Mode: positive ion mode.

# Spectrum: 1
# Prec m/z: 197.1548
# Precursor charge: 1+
MZ:41.038 ab:709 ann:C3H5+
MZ:57.069 ab:2861 ann:C4H9+
MZ:69.069 ab:526 ann:C5H9+
MZ:79.053 ab:454 ann:C6H7+
MZ:97.064 ab:10000 ann:C6H9O+
MZ:125.096 ab:1196 ann:C8H13O+ (loss of C4H8O)
$$$$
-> Ion formula C12H21O2+; adduct and structure open. It comes off at 277 s.

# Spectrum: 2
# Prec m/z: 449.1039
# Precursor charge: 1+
MZ:177.000 ab:2083 ann:C9H5O2S+
MZ:194.082 ab:1613
MZ:220.061 ab:1143 ann:C11H10NO4+
MZ:221.067 ab:2175 ann:C11H11NO4+•
MZ:222.076 ab:2279 ann:C11H12NO4+
MZ:248.056 ab:6743 ann:C12H10NO5+
MZ:291.098 ab:2250 ann:C14H15N2O5+
MZ:317.077 ab:2035 ann:C15H13N2O6+
MZ:431.089 ab:1158 ann:C20H19N2O7S+ (loss of H2O)
MZ:449.101 ab:10000 ann:C20H21N2O8S+ (precursor)
$$$$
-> Ion C20H21N2O8S+, likely [M+H]+ of C20H20N2O8S; structure open. It comes off at 264 s.
Structure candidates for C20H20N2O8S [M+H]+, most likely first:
- Aspergillazine A, COc1ccc2cc(NC(=O)C34CC5(O)C(C=CC(O)C5ON3)S4)c(=O)oc2c1OC 0.28
- COc1ccc2cc(NC(=O)C3=NOC4C(O)C=CC(S)C4(O)C3)c(=O)oc2c1OC 0.09
- Penispirozine A, COc1ccc(C=C2NC(=O)C34CC5(O)C(C=CC(O)C5ON3C2=O)S4)c(O)c1OC 0.06
- not listed 0.57

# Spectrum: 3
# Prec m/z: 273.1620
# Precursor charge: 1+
MZ:69.069 ab:10000 ann:C5H9+
MZ:144.079 ab:2064
MZ:146.059 ab:9648 ann:C9H8NO+
MZ:170.058 ab:1158
MZ:188.070 ab:5469 ann:C11H10NO2+ (loss of C5H11N)
MZ:200.070 ab:1271 ann:C12H10NO2+ (loss of C4H11N)
MZ:200.143 ab:1837 ann:C14H18N+ (loss of C2H3NO2)
MZ:214.123 ab:3784 ann:C14H16NO+ (loss of C2H5NO)
MZ:217.096 ab:1102 ann:C12H13N2O2+ (loss of C4H8)
MZ:256.133 ab:8071 ann:C16H18NO2+ (loss of NH3)
$$$$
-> Ion C16H21N2O2+, likely [M+H]+ of C16H20N2O2; structure open. Likely class: Indoles and derivatives. It comes off at 264 s.
Structure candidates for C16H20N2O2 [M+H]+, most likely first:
- 2-amino-3-[1-(3-methylbut-2-enyl)indol-3-yl]propanoic acid, CC(C)=CCn1cc(CC(N)C(=O)O)c2ccccc21 0.05
- CC(C)=CCc1cccc2[nH]cc(CC(N)C(=O)O)c12 0.04
- 7-(3-methylbut-2-enyl)-tryptophan, CC(C)=CCc1cccc2c(CC(N)C(=O)O)c[nH]c12 0.03
- R-n-dmat, C=CC(C)(C)n1cc(CC(N)C(=O)O)c2ccccc21 0.03
- not listed 0.85

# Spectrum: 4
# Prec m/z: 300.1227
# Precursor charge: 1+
MZ:150.016 ab:8853 ann:C5H5NNaO3+
MZ:192.027 ab:566 ann:C7H7NNaO4+
MZ:241.107 ab:1252 ann:C13H16NNaO2+•
MZ:242.116 ab:646
MZ:282.109 ab:1100 ann:C15H17NNaO3+ (loss of H2O)
MZ:300.121 ab:10000 ann:C15H19NNaO4+ (precursor)
$$$$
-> Ion C15H19NNaO4+, likely [M+Na]+ of C15H19NO4; structure open. It comes off at 273 s.

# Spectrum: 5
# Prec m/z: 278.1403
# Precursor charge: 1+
MZ:44.013 ab:1406 ann:CH2NO+
MZ:55.017 ab:2605 ann:C3H3O+
MZ:66.033 ab:2451 ann:C4H4N+
MZ:83.012 ab:8364 ann:C4H3O2+
MZ:84.044 ab:5083 ann:C4H6NO+
MZ:91.054 ab:3743 ann:C7H7+
MZ:93.069 ab:1917 ann:C7H9+
MZ:105.069 ab:2905 ann:C8H9+
MZ:111.007 ab:3105 ann:C5H3O3+
MZ:112.039 ab:10000 ann:C5H6NO2+
$$$$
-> Ion C15H20NO4+, likely [M+H]+ of C15H19NO4; structure open. It comes off at 274 s.
Structure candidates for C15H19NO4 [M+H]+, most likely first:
- Pinthunamide, CC(=CC(=O)CC12C(=O)OC3(C)CCC1CC32)C(N)=O 0.35
- Inactone, CC1C=C(C(=O)CC2CC(=O)N=C(O)C2)C(=O)C(C)C1 0.10
- not listed 0.55

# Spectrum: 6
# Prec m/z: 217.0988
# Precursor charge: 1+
MZ:77.038 ab:3662 ann:C6H5+
MZ:115.054 ab:6572 ann:C9H7+
MZ:116.062 ab:3582 ann:C9H8+•
MZ:120.953 ab:1915
MZ:130.065 ab:1257 ann:C9H8N+ (loss of C3H5NO2)
MZ:140.050 ab:3274 ann:C10H6N+ (loss of C2H7NO2)
MZ:141.057 ab:2622 ann:C10H7N+•
MZ:142.065 ab:10000 ann:C10H8N+ (loss of C2H5NO2)
MZ:143.073 ab:9487 ann:C10H9N+•
MZ:144.081 ab:1155 ann:C10H10N+ (loss of C2H3NO2)
$$$$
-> Ion formula C12H13N2O2+; adduct and structure open. It comes off at 255 s.

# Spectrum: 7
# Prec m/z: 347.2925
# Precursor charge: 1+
MZ:43.017 ab:1144 ann:C2H3O+
MZ:44.049 ab:1968 ann:C2H6N+
MZ:55.053 ab:1406 ann:C4H7+
MZ:60.044 ab:10000 ann:C2H6NO+
MZ:67.053 ab:1092 ann:C5H7+
MZ:69.069 ab:1337 ann:C5H9+
MZ:70.028 ab:4927 ann:C3H4NO+
MZ:81.070 ab:1057 ann:C6H9+
MZ:88.039 ab:1842 ann:C3H6NO2+
MZ:95.086 ab:1113 ann:C7H11+
$$$$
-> Ion C18H39N2O4+, likely [M+H]+ of C18H38N2O4; structure open. It comes off at 256 s.

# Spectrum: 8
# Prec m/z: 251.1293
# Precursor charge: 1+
MZ:43.017 ab:7192 ann:C2H3O+
MZ:55.018 ab:1992 ann:C3H3O+
MZ:57.033 ab:6704 ann:C3H5O+
MZ:67.053 ab:6064 ann:C5H7+
MZ:77.038 ab:3489 ann:C6H5+
MZ:91.053 ab:1652 ann:C7H7+
MZ:95.050 ab:2239 ann:C6H7O+
MZ:105.069 ab:4888 ann:C8H9+
MZ:107.048 ab:3342 ann:C7H7O+
MZ:151.039 ab:10000 ann:C8H7O3+
$$$$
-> Ion C14H19O4+, likely [M+H]+ of C14H18O4; structure open. It comes off at 280 s.

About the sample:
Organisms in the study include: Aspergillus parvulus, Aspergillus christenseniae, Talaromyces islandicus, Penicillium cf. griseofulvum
Acquired on: 6545 Q-TOF LC/MS
Study design: Screening of filamentous fungi for production of quinones (toluquinone, terreic acid, anthraquinones) on several agar and liquid media. Extracts of colonies, agar or supernatant were analysed by UHPLC-DAD-QTOF MS to see which strains and media yield the quinones.
Study: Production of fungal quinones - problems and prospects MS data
